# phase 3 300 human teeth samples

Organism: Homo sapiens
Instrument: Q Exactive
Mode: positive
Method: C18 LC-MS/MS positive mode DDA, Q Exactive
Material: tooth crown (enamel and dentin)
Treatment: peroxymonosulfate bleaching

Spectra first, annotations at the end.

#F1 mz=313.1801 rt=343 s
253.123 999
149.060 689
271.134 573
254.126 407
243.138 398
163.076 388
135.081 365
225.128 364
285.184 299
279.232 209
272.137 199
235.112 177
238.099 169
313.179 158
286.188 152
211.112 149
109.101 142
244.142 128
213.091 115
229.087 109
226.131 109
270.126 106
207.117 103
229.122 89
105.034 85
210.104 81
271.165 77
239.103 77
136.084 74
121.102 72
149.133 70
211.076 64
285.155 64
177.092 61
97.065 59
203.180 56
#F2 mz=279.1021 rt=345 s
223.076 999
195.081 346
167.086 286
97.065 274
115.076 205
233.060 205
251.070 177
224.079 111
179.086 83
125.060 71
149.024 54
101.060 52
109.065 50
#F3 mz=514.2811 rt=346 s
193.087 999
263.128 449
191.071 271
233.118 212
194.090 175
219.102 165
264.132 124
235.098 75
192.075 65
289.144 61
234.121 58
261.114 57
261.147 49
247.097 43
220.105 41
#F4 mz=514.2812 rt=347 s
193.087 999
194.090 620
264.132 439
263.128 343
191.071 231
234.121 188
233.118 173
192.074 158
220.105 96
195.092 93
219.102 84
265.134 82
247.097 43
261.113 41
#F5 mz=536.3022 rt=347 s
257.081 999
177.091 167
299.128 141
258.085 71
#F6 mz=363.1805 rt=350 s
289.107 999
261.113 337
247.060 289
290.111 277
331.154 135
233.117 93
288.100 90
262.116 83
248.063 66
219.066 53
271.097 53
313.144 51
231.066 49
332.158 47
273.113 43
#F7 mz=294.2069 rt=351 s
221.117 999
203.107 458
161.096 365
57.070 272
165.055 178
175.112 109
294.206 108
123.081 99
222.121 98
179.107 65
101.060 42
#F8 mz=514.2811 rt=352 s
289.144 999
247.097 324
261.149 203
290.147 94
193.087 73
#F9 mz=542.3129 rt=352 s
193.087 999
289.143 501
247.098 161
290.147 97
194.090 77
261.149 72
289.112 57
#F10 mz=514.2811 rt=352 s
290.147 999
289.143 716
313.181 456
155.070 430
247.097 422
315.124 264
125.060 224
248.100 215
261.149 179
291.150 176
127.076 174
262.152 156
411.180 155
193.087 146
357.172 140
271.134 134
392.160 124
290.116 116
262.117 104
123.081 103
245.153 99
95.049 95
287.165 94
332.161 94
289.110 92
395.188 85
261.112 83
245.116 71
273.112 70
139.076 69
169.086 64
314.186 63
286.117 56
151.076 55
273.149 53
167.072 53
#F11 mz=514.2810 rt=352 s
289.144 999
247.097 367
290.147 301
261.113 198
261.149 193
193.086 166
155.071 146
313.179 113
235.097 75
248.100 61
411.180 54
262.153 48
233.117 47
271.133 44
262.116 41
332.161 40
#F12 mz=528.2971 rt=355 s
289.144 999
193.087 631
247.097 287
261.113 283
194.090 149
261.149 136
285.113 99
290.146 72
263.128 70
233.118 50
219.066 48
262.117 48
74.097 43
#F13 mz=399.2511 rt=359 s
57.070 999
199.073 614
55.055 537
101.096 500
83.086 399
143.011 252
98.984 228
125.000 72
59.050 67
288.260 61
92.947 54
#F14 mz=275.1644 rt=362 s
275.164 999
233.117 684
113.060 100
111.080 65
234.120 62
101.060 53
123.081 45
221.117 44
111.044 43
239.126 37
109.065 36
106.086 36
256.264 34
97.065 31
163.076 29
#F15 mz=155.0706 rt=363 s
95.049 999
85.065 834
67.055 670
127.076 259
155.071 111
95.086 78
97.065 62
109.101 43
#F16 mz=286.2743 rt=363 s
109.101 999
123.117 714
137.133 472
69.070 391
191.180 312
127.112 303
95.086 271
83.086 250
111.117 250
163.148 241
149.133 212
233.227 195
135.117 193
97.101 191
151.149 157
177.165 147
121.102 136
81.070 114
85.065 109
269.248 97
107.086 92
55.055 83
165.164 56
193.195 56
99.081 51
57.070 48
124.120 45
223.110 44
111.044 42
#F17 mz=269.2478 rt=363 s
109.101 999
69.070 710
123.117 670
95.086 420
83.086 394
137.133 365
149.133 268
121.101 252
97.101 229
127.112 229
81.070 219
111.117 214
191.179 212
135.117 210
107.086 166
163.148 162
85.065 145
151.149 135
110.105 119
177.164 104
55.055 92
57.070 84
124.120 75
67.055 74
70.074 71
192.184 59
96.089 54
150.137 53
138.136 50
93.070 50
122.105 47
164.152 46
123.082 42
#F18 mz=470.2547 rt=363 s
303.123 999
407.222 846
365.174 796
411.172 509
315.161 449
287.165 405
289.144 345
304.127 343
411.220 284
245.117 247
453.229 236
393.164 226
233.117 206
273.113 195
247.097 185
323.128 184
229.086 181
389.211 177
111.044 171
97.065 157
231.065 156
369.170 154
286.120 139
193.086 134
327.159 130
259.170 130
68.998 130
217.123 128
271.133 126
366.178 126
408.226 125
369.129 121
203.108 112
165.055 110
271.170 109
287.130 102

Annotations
F1 (313.1801): Ion C20H25O3+, likely [M+H]+ of C20H24O3; structure open.
Peak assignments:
- 97.065 C6H9O+
- 105.034 C7H5O+
- 109.101 C8H13+
- 121.102 C9H13+
- 135.081 C9H11O+
- 149.060 C9H9O2+
- 149.133 C11H17+
- 163.076 C10H11O2+
- 177.092 C11H13O2+
- 207.117 C16H15+
- 211.076 C14H11O2+
- 211.112 C15H15O+
- 213.091 C14H13O2+
- 225.128 C16H17O+ loss of C4H8O2
- 229.087 C14H13O3+ loss of C6H12
- 229.122 C15H17O2+ loss of C5H8O
- 235.112 C17H15O+ loss of C3H10O2
- 238.099 C16H14O2+•
- 243.138 C16H19O2+ loss of C4H6O
- 253.123 C17H17O2+ loss of C3H8O
- 270.126 C17H18O3+•
- 271.134 C17H19O3+ loss of C3H6
- 285.184 C19H25O2+ loss of CO
- 313.179 C20H25O3+ precursor
F2 (279.1021): Ion formula C18H15O3+; adduct and structure open.
Peak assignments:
- 97.065 C6H9O+
- 109.065 C7H9O+
- 125.060 C7H9O2+
- 149.024 C8H5O3+
- 167.086 C13H11+
- 179.086 C14H11+
- 195.081 C14H11O+ loss of C4H4O2
- 223.076 C15H11O2+ loss of C3H4O
- 233.060 C16H9O2+ loss of C2H6O
- 251.070 C16H11O3+ loss of C2H4
Candidates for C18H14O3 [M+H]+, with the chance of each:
- 2-ethoxy-3-phenylnaphthalene-1,4-dione, CCOC1=C(c2ccccc2)C(=O)c2ccccc2C1=O: 0.10
- 2-ethoxy-6-phenylnaphthalene-1,4-dione, CCOC1=CC(=O)c2cc(-c3ccccc3)ccc2C1=O: 0.06
- 2-ethoxy-5-phenylnaphthalene-1,4-dione, CCOC1=CC(=O)c2c(cccc2-c2ccccc2)C1=O: 0.04
- something else: 0.80
F3 (514.2811): Not annotated.
F4 (514.2812): Unknown.
F5 (536.3022): No confident match or formula.
F6 (363.1805): Ion C20H27O6+, likely [M+H]+ of C20H26O6; structure open. (p = 0.96).
Peak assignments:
- 219.066 C12H11O4+
- 231.066 C13H11O4+
- 233.117 C14H17O3+
- 247.060 C13H11O5+
- 261.113 C15H17O4+
- 273.113 C16H17O4+ loss of C4H10O2
- 289.107 C16H17O5+ loss of C4H10O
- 313.144 C19H21O4+ loss of CH6O2
- 331.154 C19H23O5+ loss of CH4O
F7 (294.2069): Ion formula C17H28NO3+; adduct and structure open. (p = 1.00).
Peak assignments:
- 57.070 C4H9+
- 101.060 C5H9O2+
- 161.096 C11H13O+
- 165.055 C9H9O3+
- 175.112 C12H15O+
- 179.107 C11H15O2+
- 221.117 C13H17O3+ loss of C4H11N
- 294.206 C17H28NO3+ precursor
F8 (514.2811): No confident match or formula.
F9 (542.3129): No confident match or formula.
F10 (514.2811): Unknown.
F11 (514.2810): Unknown.
F12 (528.2971): No annotation.
F13 (399.2511): [M+H]+ of Tri(butoxyethyl)phosphate (C18H39O7P); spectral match. C(C)CCOCCOP(=O)(OCCOCCCC)OCCOCCCC. Belongs to Organic acids and derivatives > Organic phosphoric acids and derivatives.
Peak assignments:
- 55.055 C4H7+
- 57.070 C4H9+ (*CCCC)
- 59.050 C3H7O+
- 83.086 C6H11+
- 98.984 H4O4P+
- 101.096 C6H13O+ (*CCOCCCC)
- 125.000 C2H6O4P+
- 143.011 C2H8O5P+
- 199.073 C6H16O5P+
F14 (275.1644): Ion formula C17H23O3+; adduct and structure open.
Peak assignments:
- 97.065 C6H9O+
- 101.060 C5H9O2+
- 109.065 C7H9O+
- 111.044 C6H7O2+
- 111.080 C7H11O+
- 113.060 C6H9O2+
- 163.076 C10H11O2+
- 221.117 C13H17O3+ loss of C4H6
- 233.117 C14H17O3+ loss of C3H6
- 275.164 C17H23O3+ precursor
F15 (155.0706): Ion formula C8H11O3+; adduct and structure open. (p = 1.00).
Peak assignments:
- 67.055 C5H7+ loss of C3H4O3
- 85.065 C5H9O+ loss of C3H2O2
- 95.049 C6H7O+ loss of C2H4O2
- 97.065 C6H9O+ loss of C2H2O2
- 127.076 C7H11O2+ loss of CO
- 155.071 C8H11O3+ precursor
F16 (286.2743): Ion C17H36NO2+, likely [M+NH4]+ of C17H32O2; structure open.
Peak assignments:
- 55.055 C4H7+
- 57.070 C4H9+
- 69.070 C5H9+
- 81.070 C6H9+
- 83.086 C6H11+
- 85.065 C5H9O+
- 95.086 C7H11+
- 97.101 C7H13+
- 99.081 C6H11O+
- 107.086 C8H11+
- 109.101 C8H13+
- 111.117 C8H15+
- 121.102 C9H13+
- 123.117 C9H15+
- 127.112 C8H15O+
- 135.117 C10H15+
- 137.133 C10H17+
- 149.133 C11H17+
- 151.149 C11H19+
- 191.180 C14H23+ loss of C3H13NO2
- 193.195 C14H25+ loss of C3H11NO2
- 233.227 C17H29+ loss of 2 H2O + NH3
- 269.248 C17H33O2+ loss of NH3
F17 (269.2478): Ion C17H33O2+, likely [M+H]+ of C17H32O2; structure open.
Peak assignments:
- 55.055 C4H7+
- 57.070 C4H9+
- 67.055 C5H7+
- 69.070 C5H9+
- 81.070 C6H9+
- 83.086 C6H11+
- 85.065 C5H9O+
- 93.070 C7H9+
- 95.086 C7H11+
- 97.101 C7H13+
- 107.086 C8H11+
- 109.101 C8H13+
- 111.117 C8H15+
- 121.101 C9H13+
- 123.117 C9H15+
- 127.112 C8H15O+
- 135.117 C10H15+
- 137.133 C10H17+
- 151.149 C11H19+
- 191.179 C14H23+ loss of C3H10O2
Candidates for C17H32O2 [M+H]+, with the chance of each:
- CC(O)CC1C(C)(O)CCC2C(C)(C)CCCC21C: 0.16
- something else: 0.84
F18 (470.2547): Ion C27H36NO6+, likely [M+NH4]+ of C27H32O6; structure open. (p = 0.96).
Peak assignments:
- 68.998 C3HO2+
- 97.065 C6H9O+
- 111.044 C6H7O2+
- 165.055 C9H9O3+
- 193.086 C11H13O3+
- 203.108 C13H15O2+
- 217.123 C14H17O2+
- 229.086 C14H13O3+
- 231.065 C13H11O4+
- 233.117 C14H17O3+
- 245.117 C15H17O3+
- 247.097 C14H15O4+
- 259.170 C17H23O2+
- 271.133 C17H19O3+
- 271.170 C18H23O2+
- 273.113 C16H17O4+
- 286.120 C17H18O4+•
- 287.165 C18H23O3+
- 289.144 C17H21O4+
- 303.123 C17H19O5+
- 315.161 C19H23O4+
- 323.128 C20H19O4+
- 327.159 C20H23O4+
- 365.174 C23H25O4+
- 369.170 C22H25O5+
- 389.211 C26H29O3+ loss of CH7NO3
- 407.222 C26H31O4+ loss of CH5NO2
- 453.229 C27H33O6+ loss of NH3
